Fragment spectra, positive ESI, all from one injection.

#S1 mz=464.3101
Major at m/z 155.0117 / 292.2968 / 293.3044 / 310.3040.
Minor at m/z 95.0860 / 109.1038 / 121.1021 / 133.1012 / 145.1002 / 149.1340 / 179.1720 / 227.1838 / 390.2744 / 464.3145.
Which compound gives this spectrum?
Likely formula C23H46NO6P ([M+H]+, ion C23H47NO6P+). Estimated probability 0.93. Retention time: 420 s.
Peak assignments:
- m/z 464.3145 C23H47NO6P+ precursor
- m/z 390.2744 C20H41NO4P+ loss of C3H6O2
- m/z 292.2968 C20H38N+
- m/z 145.1002 C11H13+
- m/z 133.1012 C10H13+
- m/z 121.1021 C9H13+
- m/z 95.0860 C7H11+
Ranked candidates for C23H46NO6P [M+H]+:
- CCCCCC=CCC=CCCCCCCCCNCCOP(=O)(O)OCC(O)CO (in silico): 0.14
- other: 0.86

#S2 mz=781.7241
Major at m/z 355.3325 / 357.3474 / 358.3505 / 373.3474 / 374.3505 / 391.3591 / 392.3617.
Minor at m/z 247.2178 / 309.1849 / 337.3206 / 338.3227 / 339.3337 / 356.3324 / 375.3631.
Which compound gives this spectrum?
Unassigned. Retention time: 354 s.

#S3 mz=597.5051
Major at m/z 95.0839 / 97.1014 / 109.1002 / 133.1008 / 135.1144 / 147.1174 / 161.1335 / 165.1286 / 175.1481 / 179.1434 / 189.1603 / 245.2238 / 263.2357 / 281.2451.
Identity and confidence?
Composition C36H69O6+; not identified further. Estimated probability 0.99. Retention time: 427 s.
Peak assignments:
- m/z 281.2451 C18H33O2+
- m/z 263.2357 C18H31O+
- m/z 245.2238 C18H29+
- m/z 179.1434 C12H19O+
- m/z 175.1481 C13H19+
- m/z 147.1174 C11H15+
- m/z 133.1008 C10H13+
- m/z 109.1002 C8H13+
- m/z 97.1014 C7H13+

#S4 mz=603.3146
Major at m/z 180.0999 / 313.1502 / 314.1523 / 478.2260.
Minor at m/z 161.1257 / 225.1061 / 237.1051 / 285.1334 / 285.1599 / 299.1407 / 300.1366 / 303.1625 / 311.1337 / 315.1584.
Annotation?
Composition C34H43N4O6+; not identified further. Likely class: Tetrapyrroles and derivatives. Estimated probability 0.99. Retention time: 410 s.
Peak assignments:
- m/z 478.2260 C31H30N2O3+•
- m/z 313.1502 C13H21N4O5+
- m/z 311.1337 C13H19N4O5+
- m/z 300.1366 C21H18NO+
- m/z 285.1599 C17H21N2O2+
- m/z 225.1061 C7H17N2O6+

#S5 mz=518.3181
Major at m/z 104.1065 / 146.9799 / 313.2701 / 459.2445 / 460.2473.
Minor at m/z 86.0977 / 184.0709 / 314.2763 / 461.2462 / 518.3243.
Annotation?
Composition C24H50NNaO7P+; not identified further. Estimated probability 1.00. Retention time: 402 s.
Peak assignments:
- m/z 518.3243 C24H50NNaO7P+ precursor
- m/z 459.2445 C21H41NaO7P+ loss of C3H9N
- m/z 104.1065 C5H14NO+

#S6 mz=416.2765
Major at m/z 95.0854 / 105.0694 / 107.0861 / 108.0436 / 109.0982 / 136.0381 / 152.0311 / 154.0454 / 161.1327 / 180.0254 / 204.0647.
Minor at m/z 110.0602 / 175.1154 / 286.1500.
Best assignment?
Composition C25H38NO4+; not identified further. Another ion of the same compound would help confirm this. Estimated probability 0.92. Retention time: 427 s.
Peak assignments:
- m/z 204.0647 C11H10NO3+
- m/z 161.1327 C12H17+
- m/z 136.0381 C7H6NO2+
- m/z 110.0602 C6H8NO+
- m/z 108.0436 C6H6NO+
- m/z 107.0861 C8H11+
- m/z 105.0694 C8H9+
- m/z 95.0854 C7H11+

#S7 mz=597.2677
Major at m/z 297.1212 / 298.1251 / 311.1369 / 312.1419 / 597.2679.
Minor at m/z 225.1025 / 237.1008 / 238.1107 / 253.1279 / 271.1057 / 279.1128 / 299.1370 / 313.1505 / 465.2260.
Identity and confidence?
Likely formula C34H36N4O6 ([M+H]+, ion C34H37N4O6+). Estimated probability 0.91. Retention time: 360 s.
Peak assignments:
- m/z 597.2679 C34H37N4O6+ precursor
- m/z 313.1505 C13H21N4O5+
- m/z 311.1369 C18H19N2O3+
- m/z 299.1370 C17H19N2O3+
- m/z 297.1212 C17H17N2O3+
- m/z 279.1128 C17H15N2O2+
- m/z 271.1057 C15H15N2O3+
- m/z 253.1279 C11H17N4O3+
- m/z 237.1008 C15H13N2O+
Ranked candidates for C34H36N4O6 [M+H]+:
- C=CC1=C(C)C(C=c2[nH]c(=Cc3[nH]c(C=C4NC(=O)C(C)=C4C=C)c(C)c3CCC(=O)O)c(CCC(=O)OC)c2C)=NC1=O (in silico): 0.05
- C=CC1=C(C)C(C=c2[nH]c(=Cc3[nH]c(C=C4NC(=O)C(C)=C4C=C)c(C)c3CCC(=O)OC)c(CCC(=O)O)c2C)=NC1=O (in silico): 0.05
- other: 0.90

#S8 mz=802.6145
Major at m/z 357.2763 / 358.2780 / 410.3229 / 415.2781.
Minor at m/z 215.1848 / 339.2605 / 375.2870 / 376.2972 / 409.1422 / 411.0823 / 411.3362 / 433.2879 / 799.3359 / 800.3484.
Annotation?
Composition C48H84NO8+; not identified further. Another ion of the same compound would help confirm this. Estimated probability 0.95. Retention time: 375 s.
Peak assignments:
- m/z 433.2879 C33H37+
- m/z 410.3229 C24H44NO4+
- m/z 376.2972 C27H38N+
- m/z 375.2870 C24H39O3+
- m/z 357.2763 C24H37O2+

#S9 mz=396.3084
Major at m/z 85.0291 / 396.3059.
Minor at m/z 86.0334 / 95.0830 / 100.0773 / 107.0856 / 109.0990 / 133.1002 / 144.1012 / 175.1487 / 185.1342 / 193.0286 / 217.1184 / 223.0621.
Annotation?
Composition C23H42NO4+; not identified further. Likely class: Fatty Acyls. Estimated probability 0.99. Retention time: 392 s.
Peak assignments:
- m/z 396.3059 C23H42NO4+ precursor
- m/z 175.1487 C13H19+
- m/z 144.1012 C7H14NO2+
- m/z 133.1002 C10H13+
- m/z 107.0856 C8H11+
- m/z 85.0291 C4H5O2+

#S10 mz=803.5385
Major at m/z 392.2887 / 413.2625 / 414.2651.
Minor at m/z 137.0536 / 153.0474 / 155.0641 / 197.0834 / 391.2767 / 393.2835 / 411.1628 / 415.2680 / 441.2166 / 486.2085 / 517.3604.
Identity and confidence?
Composition C48H76NaO8+; not identified further. Estimated probability 0.98. Retention time: 358 s.
Peak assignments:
- m/z 517.3604 C33H50NaO3+
- m/z 413.2625 C24H38NaO4+
- m/z 393.2835 C20H41O7+

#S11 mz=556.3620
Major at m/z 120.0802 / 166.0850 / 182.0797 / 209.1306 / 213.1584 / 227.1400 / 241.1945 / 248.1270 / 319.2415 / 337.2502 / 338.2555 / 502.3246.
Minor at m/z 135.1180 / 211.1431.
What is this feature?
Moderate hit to Phe-CA, CC(CCC(=O)NC(Cc1ccccc1)C(=O)O)C1CCC2C3C(O)CC4CC(O)CCC4(C)C3CC(O)C12C; C33H49NO6 as [M+H]+. The formula is firmer than the structure. Retention time: 348 s.
Peak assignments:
- m/z 337.2502 C24H33O+
- m/z 319.2415 C24H31+
- m/z 248.1270 C14H18NO3+
- m/z 241.1945 C18H25+
- m/z 209.1306 C16H17+
- m/z 166.0850 C9H12NO2+
- m/z 120.0802 C8H10N+

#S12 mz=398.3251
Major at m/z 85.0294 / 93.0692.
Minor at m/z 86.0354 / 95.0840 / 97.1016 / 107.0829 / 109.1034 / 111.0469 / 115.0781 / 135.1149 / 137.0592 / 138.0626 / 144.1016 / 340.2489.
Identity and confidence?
Composition C23H44NO4+; not identified further. Estimated probability 0.99. Retention time: 419 s.
Peak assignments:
- m/z 340.2489 C19H34NO4+ loss of C4H10
- m/z 144.1016 C7H14NO2+
- m/z 137.0592 C8H9O2+
- m/z 97.1016 C7H13+
- m/z 95.0840 C7H11+
- m/z 93.0692 C7H9+
- m/z 85.0294 C4H5O2+

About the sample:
Organisms in the study include: Homo sapiens, Bacteria
Instrument: Orbitrap Fusion
Preparation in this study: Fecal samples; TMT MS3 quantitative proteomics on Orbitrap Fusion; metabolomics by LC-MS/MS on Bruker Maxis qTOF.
Dataset: UC Severity Multiomics MSV000082094
Tags: Ulcerative Colitis, Metaproteomics, Quantitative Proteomics
